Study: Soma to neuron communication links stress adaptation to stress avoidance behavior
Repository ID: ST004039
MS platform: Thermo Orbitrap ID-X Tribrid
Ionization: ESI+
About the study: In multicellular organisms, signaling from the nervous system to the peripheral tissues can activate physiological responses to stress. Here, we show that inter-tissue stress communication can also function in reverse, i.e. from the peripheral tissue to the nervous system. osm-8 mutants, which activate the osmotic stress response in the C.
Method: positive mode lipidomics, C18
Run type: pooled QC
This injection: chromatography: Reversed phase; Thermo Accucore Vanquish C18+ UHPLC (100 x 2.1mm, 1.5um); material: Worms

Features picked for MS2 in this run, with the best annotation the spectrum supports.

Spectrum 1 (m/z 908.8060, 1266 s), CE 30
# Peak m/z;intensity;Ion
102.1275;1000;C6H16N+
182.9412;45;
202.2455;43;
314.9974;39;
589.5498;60;
830.7747;39;
Ion formula C59H106NO5+; adduct and structure open. Another ion of the same compound would help confirm this.

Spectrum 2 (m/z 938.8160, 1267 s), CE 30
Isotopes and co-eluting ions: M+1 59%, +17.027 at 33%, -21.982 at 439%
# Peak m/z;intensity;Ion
105.0698;163;C8H9+
109.1011;208;C8H13+
117.0695;211;C9H9+
119.0849;179;C9H11+
121.1008;155;C9H13+
131.0855;267;C10H11+
133.1008;139;C10H13+
135.1167;130;C10H15+
145.1010;184;C11H13+
159.1168;133;C12H15+
185.1321;121;C14H17+
201.1635;366;C15H21+
267.2101;124;C20H27+
341.3048;255;C21H41O3+
353.3055;228;
619.5654;1000;C40H75O4+
625.5177;193;C41H69O4+
637.5192;209;C42H69O4+
Ion C60H108NO6+, likely [M+NH4]+ of C60H104O6; structure open. Class: Glycerolipids.

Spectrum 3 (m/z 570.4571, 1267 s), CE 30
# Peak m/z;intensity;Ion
89.0594;1000;C4H9O2+
133.0855;842;C6H13O3+
177.1127;173;C8H17O4+
224.9233;111;
371.2260;190;C16H35O9+
387.2596;110;
Ion C29H64NO9+, likely [M+NH4]+ of C29H60O9; structure open. Class: Organooxygen compounds.
Possible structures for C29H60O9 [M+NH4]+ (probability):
  CCCCCCCCCCCC(C)OCCOCCOCCOCCOCCOCCOCCOCCO (0.26)
  CCCCCCCCCCCCCOCCOCCOCCOCCOCCOCCOCCOCCO (0.14)
  CCCCCCCCCCC(CC)OCCOCCOCCOCCOCCOCCOCCOCCO (in silico) (0.04)
  CCCCCCC(CCCCCC)OCCOCCOCCOCCOCCOCCOCCOCCO (in silico) (0.03)
  not listed (0.53)
